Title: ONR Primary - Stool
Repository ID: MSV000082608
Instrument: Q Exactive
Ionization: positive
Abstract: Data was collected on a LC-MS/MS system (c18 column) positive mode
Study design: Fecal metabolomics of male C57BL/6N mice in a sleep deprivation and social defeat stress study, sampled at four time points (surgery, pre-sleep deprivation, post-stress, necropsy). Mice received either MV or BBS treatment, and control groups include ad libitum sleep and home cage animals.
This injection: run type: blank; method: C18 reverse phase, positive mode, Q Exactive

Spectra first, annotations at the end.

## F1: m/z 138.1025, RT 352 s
56.0499 2 C3H6N+
56.9428 2
57.0452 3 C2H5N2+
72.9374 5
80.0494 2 C5H6N+
90.9477 2
95.0602 2 C5H7N2+
96.0809 2 C6H10N+
97.0760 9 C5H9N2+
98.0715 2 C4H8N3+
109.0760 2 C6H9N2+
110.0711 2 C5H8N3+
113.9637 3
114.9480 2
121.0759 8 C7H9N2+
122.0711 2 C6H8N3+
132.9586 2
138.1021 100 C7H12N3+ (precursor)
## F2: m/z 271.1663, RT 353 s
90.9765 12
124.0872 27 C6H10N3+
135.0029 7
148.0867 37 C8H10N3+
180.8213 3
189.1132 24 C10H13N4+
213.1138 5 C12H13N4+
230.1405 20 C12H16N5+
254.1382 6
271.1669 100 C14H19N6+ (precursor)
## F3: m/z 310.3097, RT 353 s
55.0546 13 C4H7+
57.0703 27 C4H9+
60.0449 26 C2H6NO+
67.9871 3
69.0701 25 C5H9+
71.0858 17 C5H11+
80.0216 3
83.0855 27 C6H11+
85.1009 13 C6H13+
97.1011 26 C7H13+
103.9599 3
106.9509 8
111.1169 7 C8H15+
125.1316 4 C9H17+
184.8890 27
268.2995 44 C18H38N+
269.3021 6
310.3091 100 C20H40NO+ (precursor)
## F4: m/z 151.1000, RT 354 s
69.0451 15 C3H5N2+
83.0606 14 C4H7N2+
87.0041 15
88.0042 20
93.0447 51 C5H5N2+
109.0760 34 C6H9N2+
110.0602 11
110.0713 46 C5H8N3+
110.0838 9
111.0555 11
111.0666 19 C4H7N4+
123.0917 9
124.0869 17 C6H10N3+
133.0759 13
134.0711 100 C7H8N3+
135.0550 11
135.0663 11 C6H7N4+
151.0979 62 C7H11N4+ (precursor)
## F5: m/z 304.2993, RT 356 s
58.0655 13 C3H8N+
77.8939 3
80.0083 3
80.0495 13 C5H6N+
91.0541 30 C7H7+
122.9531 4
139.9846 3
152.8438 3
176.1599 3
212.2369 7 C14H30N+
254.1803 3
304.2987 100 C21H38N+ (precursor)
## F6: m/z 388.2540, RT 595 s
89.0597 100 C4H9O2+
94.8730 5
113.1225 5
114.1126 5
133.0861 70 C6H13O3+
177.1135 22
241.7955 7
316.2650 6
371.2291 10 C16H35O9+
## F7: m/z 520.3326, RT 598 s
87.0444 16 C4H7O2+
89.0597 100 C4H9O2+
133.0858 51 C6H13O3+
166.8648 3
177.1123 13 C8H17O4+
191.7732 3
242.9247 4
## F8: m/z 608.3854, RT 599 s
87.0441 13 C4H7O2+
89.0596 100 C4H9O2+
133.0860 70 C6H13O3+
136.8258 8
183.1665 7
190.2231 6
229.2011 7
481.7005 8
514.8020 7
## F9: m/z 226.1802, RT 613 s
57.0704 18 C4H9+
67.0547 9 C5H7+
69.0704 21 C5H9+
81.0702 26 C6H9+
83.0856 41 C6H11+
86.0603 10 C4H8NO+
93.0699 17 C7H9+
95.0855 35 C7H11+
97.1012 37 C7H13+
100.0756 33 C5H10NO+
107.0857 28 C8H11+
111.0803 9 C7H11O+
121.1015 27 C9H13+
163.1477 33 C12H19+
180.1746 83 C12H22N+
181.1593 9 C12H21O+
184.2067 18
226.1809 100 C13H24NO2+ (precursor)
## F10: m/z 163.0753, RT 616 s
72.9376 14
82.0142 10
100.0241 42
105.0334 100 C7H5O+
107.0859 13 C8H11+
113.9635 53
116.9658 9
117.0697 24 C9H9+
118.0351 15
121.1015 10
122.0720 6
131.9739 30
135.0805 22 C9H11O+
135.1171 10
139.9823 17
140.9725 10
145.0646 42 C10H9O+
163.0752 62 C10H11O2+ (precursor)
## F11: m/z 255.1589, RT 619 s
57.0703 10 C4H9+
95.0854 6 C7H11+
100.0756 5
107.0853 3
109.1011 20 C8H13+
111.0804 4 C7H11O+
125.0957 5 C8H13O+
135.0802 5 C9H11O+
137.0960 7 C9H13O+
139.0752 13 C8H11O2+
149.1325 13 C11H17+
151.1481 14 C11H19+
167.1430 11 C11H19O+
191.1428 4 C13H19O+
193.1588 4 C13H21O+
195.1377 100 C12H19O2+
196.1411 5
255.1591 8 C14H23O4+ (precursor)
## F12: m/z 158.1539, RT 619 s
57.0703 12 C4H9+
102.0913 48 C5H12NO+
103.0946 2
158.1539 100 C9H20NO+ (precursor)
## F13: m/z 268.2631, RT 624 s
55.0547 14 C4H7+
57.0703 28 C4H9+
60.0448 15 C2H6NO+
69.0702 24 C5H9+
71.0857 14 C5H11+
83.0856 38 C6H11+
85.1011 9 C6H13+
97.1016 11 C7H13+
111.1169 14 C8H15+
226.2526 37 C15H32N+
268.2635 100 C17H34NO+ (precursor)
## F14: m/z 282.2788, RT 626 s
55.0546 4 C4H7+
57.0703 10 C4H9+
60.0448 6 C2H6NO+
69.0702 15 C5H9+
72.0166 4
83.0489 4 C5H7O+
83.0854 31 C6H11+
97.1011 16 C7H13+
100.0758 10 C5H10NO+
103.1340 4
111.1173 5 C8H15+
126.9020 4
214.8701 5
240.2683 22 C16H34N+
282.2790 100 C18H36NO+ (precursor)
## F15: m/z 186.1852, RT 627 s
71.0857 17 C5H11+
88.0215 10
116.1069 71 C6H14NO+
122.9644 4
159.1168 3
186.1852 100 C11H24NO+ (precursor)
## F16: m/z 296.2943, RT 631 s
55.0547 10 C4H7+
57.0705 24 C4H9+
60.0450 14 C2H6NO+
69.0704 38 C5H9+
71.0860 15 C5H11+
83.0858 35 C6H11+
85.1012 8 C6H13+
95.0858 12 C7H11+
97.1015 30 C7H13+
109.1009 8 C8H13+
111.1171 15 C8H15+
125.1318 6 C9H17+
151.8726 7
172.8456 6
254.2848 43 C17H36N+
296.2942 100 C19H38NO+ (precursor)
## F17: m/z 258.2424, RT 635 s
57.0703 11 C4H9+
58.0655 15 C3H8N+
62.0604 11 C2H8NO+
71.0857 3
72.0447 8 C3H6NO+
212.2373 8 C14H30N+
230.2476 100 C14H32NO+
231.2508 8
240.2319 34 C15H30NO+
258.2423 37 C15H32NO2+ (precursor)
## F18: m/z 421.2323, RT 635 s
51.9252 1
146.9817 39 C2H5NaO4P+
203.0446 8 C6H13NaO4P+
221.0555 14 C6H15NaO5P+
296.0050 2
300.7437 2
321.1430 37 C12H27NaO6P+
421.2326 100 C18H39NaO7P+ (precursor)
## F19: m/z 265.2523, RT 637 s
55.0547 24 C4H7+
57.0703 25 C4H9+
67.0546 23 C5H7+
69.0702 49 C5H9+
71.0857 11 C5H11+
81.0699 45 C6H9+
83.0857 39 C6H11+
93.0699 10 C7H9+
95.0856 50 C7H11+
97.1012 34 C7H13+
107.0851 10 C8H11+
109.1015 22 C8H13+
111.1168 11 C8H15+
121.1012 29 C9H13+
135.1167 31 C10H15+
149.1325 22 C11H17+
247.2414 34 C18H31+
265.2516 100 C18H33O+ (precursor)
## F20: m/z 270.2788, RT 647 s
57.0703 24 C4H9+
71.0858 30 C5H11+
158.1539 43 C9H20NO+
159.1574 2
270.2787 100 C17H36NO+ (precursor)

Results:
F1 (138.1025): Composition C7H12N3+; not identified further.
F2 (271.1663): Tentative composition C14H19N6+.
F3 (310.3097): Composition C20H40NO+; not identified further.
Possible structures for C20H39NO [M+H]+ (probability): N-[(Z)-octadec-9-enyl]acetamide, CCCCCCCCC=CCCCCCCCCNC(C)=O (0.30); none of these (0.70)
F4 (151.1000): Composition C7H11N4+; not identified further.
F5 (304.2993): [M]+ of C21H38N: Benzododecinium, CCCCCCCCCCCC[N+](C)(C)Cc1ccccc1, or an isomer much like it. Likely class: Benzene and substituted derivatives.
Possible structures for C21H38N [M]+ (probability): Benzododecinium, CCCCCCCCCCCC[N+](C)(C)Cc1ccccc1 (0.46); none of these (0.54)
F6 (388.2540): [M+NH4]+ of C16H34O9: Octaethylene glycol, OCCOCCOCCOCCOCCOCCOCCOCCO, or an isomer much like it. Likely class: Organooxygen compounds.
Possible structures for C16H34O9 [M+NH4]+ (probability): Octaethylene glycol, OCCOCCOCCOCCOCCOCCOCCOCCO (0.45); none of these (0.55)
F7 (520.3326): [M+NH4]+ of C22H46O12: undecaethylene glycol, OCCOCCOCCOCCOCCOCCOCCOCCOCCOCCOCCO, or an isomer much like it. Likely class: Organooxygen compounds.
Possible structures for C22H46O12 [M+NH4]+ (probability): undecaethylene glycol, OCCOCCOCCOCCOCCOCCOCCOCCOCCOCCOCCO (0.48); none of these (0.52)
F8 (608.3854): [M+NH4]+ of C26H54O14: HO-PEG13-OH, OCCOCCOCCOCCOCCOCCOCCOCCOCCOCCOCCOCCOCCO, or an isomer much like it.
Possible structures for C26H54O14 [M+NH4]+ (probability): HO-PEG13-OH, OCCOCCOCCOCCOCCOCCOCCOCCOCCOCCOCCOCCOCCO (0.47); none of these (0.53)
F9 (226.1802): Composition C13H24NO2+; not identified further.
F10 (163.0753): Ion C10H11O2+, likely [M+H]+ of C10H10O2; structure open.
Possible structures for C10H10O2 [M+H]+ (probability): Benzoylacetone, CC(=O)CC(=O)c1ccccc1 (0.32); 4-methyl-3-phenyloxetan-2-one, CC1OC(=O)C1c1ccccc1 (0.11); tricyclo[5.2.1.02,6]dec-4-ene-3,10-dione, O=C1C2CCC1C1C(=O)C=CC21 (0.04); none of these (0.53)
F11 (255.1589): Composition C14H23O4+; not identified further.
F12 (158.1539): Ion C9H20NO+, likely [M+H]+ of C9H19NO; structure open.
F13 (268.2631): Composition C17H34NO+; not identified further.
F14 (282.2788): Composition C18H36NO+; not identified further.
F15 (186.1852): Ion C11H24NO+, likely [M+H]+ of C11H23NO; structure open.
Possible structures for C11H23NO [M+H]+ (probability): CCC(C)CNC(=O)C(C)C(C)C (in silico) (0.12); N-[(2S)-2-methylbutyl]hexanamide, CCCCCC(=O)NCC(C)CC (0.08); 3-methyl-N-(2-methylbutyl)pentanamide, CCC(C)CNC(=O)CC(C)CC (0.08); N-pentylhexanamide, CCCCCNC(=O)CCCCC (0.07); none of these (0.65)
F16 (296.2943): Composition C19H38NO+; not identified further.
F17 (258.2424): Ion C15H32NO2+, likely [M+H]+ of C15H31NO2; structure open. Likely class: Carboxylic acids and derivatives.
Possible structures for C15H31NO2 [M+H]+ (probability): CCCCCCCCCCCCN(C=O)CCO (in silico) (0.20); none of these (0.80)
F18 (421.2323): Ion C18H39NaO7P+, likely [M+Na]+ of C18H39O7P; structure open. Likely class: Organic phosphoric acids and derivatives.
F19 (265.2523): FA 18:1, C18H34O2, [M+H-H2O]+ (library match).
F20 (270.2788): Ion C17H36NO+, likely [M+H]+ of C17H35NO; structure open.
Possible structures for C17H35NO [M+H]+ (probability): N,N-bis(2-ethylhexyl)formamide, CCCCC(CC)CN(C=O)CC(CC)CCCC (0.17); N,N-dioctylformamide, CCCCCCCCN(C=O)CCCCCCCC (0.06); N-octylnonanamide, CCCCCCCCNC(=O)CCCCCCCC (0.04); none of these (0.73)
